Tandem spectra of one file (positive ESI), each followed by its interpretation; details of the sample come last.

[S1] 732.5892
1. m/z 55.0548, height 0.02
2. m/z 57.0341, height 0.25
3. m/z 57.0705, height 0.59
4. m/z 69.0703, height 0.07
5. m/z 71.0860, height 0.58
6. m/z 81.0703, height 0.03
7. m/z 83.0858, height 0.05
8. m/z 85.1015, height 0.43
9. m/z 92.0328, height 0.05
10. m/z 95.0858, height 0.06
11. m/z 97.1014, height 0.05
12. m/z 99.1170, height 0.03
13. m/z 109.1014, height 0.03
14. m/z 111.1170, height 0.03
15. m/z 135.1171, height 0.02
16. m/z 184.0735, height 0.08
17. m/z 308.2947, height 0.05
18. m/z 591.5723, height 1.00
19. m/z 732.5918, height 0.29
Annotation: Peaks explained: 591.5723 C39H75O3+, 184.0735 C5H15NO4P+, 85.1015 C6H13+, 71.0860 C5H11+, 57.0705 C4H9+, 57.0341 C3H5O+. The ion is C41H83NO7P+. Class: Glycerophospholipids. Estimated probability 0.98. Eluted at 16.8 min.

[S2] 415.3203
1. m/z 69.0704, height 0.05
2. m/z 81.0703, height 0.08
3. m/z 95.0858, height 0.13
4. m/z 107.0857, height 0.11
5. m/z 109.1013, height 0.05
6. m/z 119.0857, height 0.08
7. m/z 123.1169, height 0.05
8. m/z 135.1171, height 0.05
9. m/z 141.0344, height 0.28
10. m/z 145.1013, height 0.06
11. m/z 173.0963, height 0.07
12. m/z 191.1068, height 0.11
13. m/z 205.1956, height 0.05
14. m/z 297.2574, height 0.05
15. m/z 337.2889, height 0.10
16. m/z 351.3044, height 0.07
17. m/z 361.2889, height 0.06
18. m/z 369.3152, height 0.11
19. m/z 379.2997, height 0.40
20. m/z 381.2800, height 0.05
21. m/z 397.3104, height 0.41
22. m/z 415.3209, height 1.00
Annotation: The ion is C27H43O3+. Estimated probability 0.99. Eluted at 16.9 min.

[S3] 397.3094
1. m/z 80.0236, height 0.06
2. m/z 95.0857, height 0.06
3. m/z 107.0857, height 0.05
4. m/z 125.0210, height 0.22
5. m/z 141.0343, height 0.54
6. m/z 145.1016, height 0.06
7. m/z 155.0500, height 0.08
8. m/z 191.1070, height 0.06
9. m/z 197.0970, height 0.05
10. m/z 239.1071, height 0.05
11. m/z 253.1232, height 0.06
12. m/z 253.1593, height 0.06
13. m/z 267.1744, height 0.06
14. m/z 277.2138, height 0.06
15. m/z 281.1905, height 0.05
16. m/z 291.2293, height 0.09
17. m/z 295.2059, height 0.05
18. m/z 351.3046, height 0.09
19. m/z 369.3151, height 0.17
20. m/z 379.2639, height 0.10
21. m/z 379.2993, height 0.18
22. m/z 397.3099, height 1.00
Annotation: Peaks explained: 379.2993 C27H39O+, 369.3151 C26H41O+, 351.3046 C26H39+, 155.0500 C11H7O+, 145.1016 C11H13+, 95.0857 C7H11+. The ion is C27H41O2+. Class: Steroids and steroid derivatives. Estimated probability 0.94. Eluted at 16.9 min.

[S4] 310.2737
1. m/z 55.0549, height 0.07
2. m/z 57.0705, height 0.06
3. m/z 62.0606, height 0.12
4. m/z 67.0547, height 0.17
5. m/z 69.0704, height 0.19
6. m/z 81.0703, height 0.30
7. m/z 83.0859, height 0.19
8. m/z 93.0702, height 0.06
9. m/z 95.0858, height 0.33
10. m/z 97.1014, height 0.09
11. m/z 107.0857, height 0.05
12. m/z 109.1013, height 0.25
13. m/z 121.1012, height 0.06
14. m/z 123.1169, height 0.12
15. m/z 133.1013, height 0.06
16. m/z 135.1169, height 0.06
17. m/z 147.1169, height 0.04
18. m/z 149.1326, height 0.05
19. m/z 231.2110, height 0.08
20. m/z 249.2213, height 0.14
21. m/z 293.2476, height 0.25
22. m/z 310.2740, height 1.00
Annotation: The ion is C19H36NO2+. Estimated probability 1.00. Eluted at 16.8 min.

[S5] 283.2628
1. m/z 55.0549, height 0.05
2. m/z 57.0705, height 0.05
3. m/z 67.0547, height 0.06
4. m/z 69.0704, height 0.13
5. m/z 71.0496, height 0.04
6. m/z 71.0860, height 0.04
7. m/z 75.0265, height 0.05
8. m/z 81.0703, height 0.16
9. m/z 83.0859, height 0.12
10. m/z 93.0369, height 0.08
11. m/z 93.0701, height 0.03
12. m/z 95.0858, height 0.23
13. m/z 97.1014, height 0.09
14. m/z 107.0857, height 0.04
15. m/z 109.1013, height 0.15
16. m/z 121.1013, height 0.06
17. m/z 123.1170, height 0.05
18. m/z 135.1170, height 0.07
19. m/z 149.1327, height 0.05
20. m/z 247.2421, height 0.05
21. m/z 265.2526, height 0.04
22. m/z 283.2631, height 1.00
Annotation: Likely formula C18H34O2 ([M+H]+, ion C18H35O2+). Estimated probability 0.81. Eluted at 17.1 min.

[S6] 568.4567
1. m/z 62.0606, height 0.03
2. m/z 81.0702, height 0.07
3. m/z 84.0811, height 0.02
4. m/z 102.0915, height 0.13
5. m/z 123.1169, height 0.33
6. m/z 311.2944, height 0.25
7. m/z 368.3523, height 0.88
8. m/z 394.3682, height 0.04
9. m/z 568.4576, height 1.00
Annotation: The ion is C33H62NO6+. Class: Fatty Acyls. Estimated probability 0.99. Eluted at 17.1 min.

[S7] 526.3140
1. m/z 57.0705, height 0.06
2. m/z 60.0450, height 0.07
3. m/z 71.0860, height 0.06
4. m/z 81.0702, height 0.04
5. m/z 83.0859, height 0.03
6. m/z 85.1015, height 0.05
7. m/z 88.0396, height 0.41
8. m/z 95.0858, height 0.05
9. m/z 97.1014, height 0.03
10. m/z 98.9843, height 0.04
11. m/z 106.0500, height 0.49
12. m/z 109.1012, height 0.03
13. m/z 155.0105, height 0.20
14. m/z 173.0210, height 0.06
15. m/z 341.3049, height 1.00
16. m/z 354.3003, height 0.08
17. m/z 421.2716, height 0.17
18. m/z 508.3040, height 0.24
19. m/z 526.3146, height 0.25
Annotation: C24H48NO9P, [M+H]+: LPS 18:0 or an isomer (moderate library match). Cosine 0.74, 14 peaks. Eluted at 17.1 min.

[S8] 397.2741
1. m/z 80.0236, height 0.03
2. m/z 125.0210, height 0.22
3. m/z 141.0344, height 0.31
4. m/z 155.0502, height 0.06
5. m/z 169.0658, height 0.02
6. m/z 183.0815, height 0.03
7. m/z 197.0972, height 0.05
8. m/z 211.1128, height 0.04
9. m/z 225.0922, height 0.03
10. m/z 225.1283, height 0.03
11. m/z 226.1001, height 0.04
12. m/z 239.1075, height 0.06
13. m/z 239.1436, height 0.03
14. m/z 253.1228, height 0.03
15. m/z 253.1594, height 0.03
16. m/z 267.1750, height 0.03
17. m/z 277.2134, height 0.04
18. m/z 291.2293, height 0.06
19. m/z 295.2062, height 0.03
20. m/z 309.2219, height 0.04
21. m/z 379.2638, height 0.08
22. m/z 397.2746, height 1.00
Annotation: Unknown. Eluted at 17.1 min.

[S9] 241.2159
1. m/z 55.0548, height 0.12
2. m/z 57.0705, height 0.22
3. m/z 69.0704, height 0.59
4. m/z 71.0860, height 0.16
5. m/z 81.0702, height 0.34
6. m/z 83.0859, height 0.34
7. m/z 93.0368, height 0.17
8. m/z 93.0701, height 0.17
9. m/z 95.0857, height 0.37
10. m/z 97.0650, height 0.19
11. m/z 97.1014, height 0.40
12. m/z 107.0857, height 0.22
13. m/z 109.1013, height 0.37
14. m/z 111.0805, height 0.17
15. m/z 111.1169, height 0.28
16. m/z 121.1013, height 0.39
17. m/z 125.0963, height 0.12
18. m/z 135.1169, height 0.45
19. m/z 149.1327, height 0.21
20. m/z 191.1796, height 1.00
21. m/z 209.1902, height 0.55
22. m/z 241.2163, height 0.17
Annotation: Fragments: 209.1902 C14H25O+, 191.1796 C14H23+, 97.1014 C7H13+, 69.0704 C5H9+. Likely formula C15H28O2 ([M+H]+, ion C15H29O2+). Class: Fatty Acyls. Estimated probability 0.77. Eluted at 17.2 min.

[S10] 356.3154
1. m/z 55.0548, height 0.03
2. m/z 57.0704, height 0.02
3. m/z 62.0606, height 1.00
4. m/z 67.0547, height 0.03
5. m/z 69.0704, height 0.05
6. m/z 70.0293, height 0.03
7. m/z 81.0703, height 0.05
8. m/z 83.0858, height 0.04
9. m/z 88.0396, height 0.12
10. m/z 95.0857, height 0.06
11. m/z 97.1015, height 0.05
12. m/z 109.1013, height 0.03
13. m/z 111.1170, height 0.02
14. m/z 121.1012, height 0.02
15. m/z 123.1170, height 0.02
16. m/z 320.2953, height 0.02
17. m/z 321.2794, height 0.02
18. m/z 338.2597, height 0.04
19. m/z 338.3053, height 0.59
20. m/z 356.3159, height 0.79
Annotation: The ion is C21H42NO3+. Class: Organonitrogen compounds. Estimated probability 1.00. Eluted at 16.9 min.

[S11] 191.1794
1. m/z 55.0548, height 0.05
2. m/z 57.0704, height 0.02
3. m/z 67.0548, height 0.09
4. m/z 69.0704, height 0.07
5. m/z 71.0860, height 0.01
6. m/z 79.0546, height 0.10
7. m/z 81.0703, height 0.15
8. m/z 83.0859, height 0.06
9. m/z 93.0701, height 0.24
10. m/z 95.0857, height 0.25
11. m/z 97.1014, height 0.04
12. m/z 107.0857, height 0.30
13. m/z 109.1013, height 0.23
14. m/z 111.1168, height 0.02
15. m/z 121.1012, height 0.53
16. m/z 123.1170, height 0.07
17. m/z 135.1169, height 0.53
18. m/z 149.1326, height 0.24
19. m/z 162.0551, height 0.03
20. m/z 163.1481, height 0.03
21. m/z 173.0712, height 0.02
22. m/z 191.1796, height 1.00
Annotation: The ion is C14H23+. Estimated probability 1.00. Co-elutes with S9, which gives this ion as a fragment: possibly formed in the source. Eluted at 17.2 min.

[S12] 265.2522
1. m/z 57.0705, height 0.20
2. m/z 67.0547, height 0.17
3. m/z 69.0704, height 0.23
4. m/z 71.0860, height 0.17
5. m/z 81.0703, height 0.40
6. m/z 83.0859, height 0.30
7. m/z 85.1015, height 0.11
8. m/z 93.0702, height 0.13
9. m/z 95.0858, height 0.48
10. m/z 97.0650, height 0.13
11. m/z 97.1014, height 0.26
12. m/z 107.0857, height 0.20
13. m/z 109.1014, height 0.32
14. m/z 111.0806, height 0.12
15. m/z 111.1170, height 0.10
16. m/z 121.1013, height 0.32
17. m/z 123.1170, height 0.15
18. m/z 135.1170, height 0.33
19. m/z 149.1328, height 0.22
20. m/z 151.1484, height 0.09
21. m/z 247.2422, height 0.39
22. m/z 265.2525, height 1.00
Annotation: The ion is C18H33O+. Class: Fatty Acyls. Estimated probability 1.00. Eluted at 16.9 min.

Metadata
Species: Caenorhabditis elegans
Mass spectrometer: Q Exactive HF
Method: positive mode, MS2 top10
Genotype: wild type
Strain: N2 (wild type)
Material: worm body (endo-metabolome)
Data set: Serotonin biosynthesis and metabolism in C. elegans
Tags: metabolomics, C. elegans, serotonin, tryptophan hydroxylase, phenylalanine hydroxylase, biosynthesis
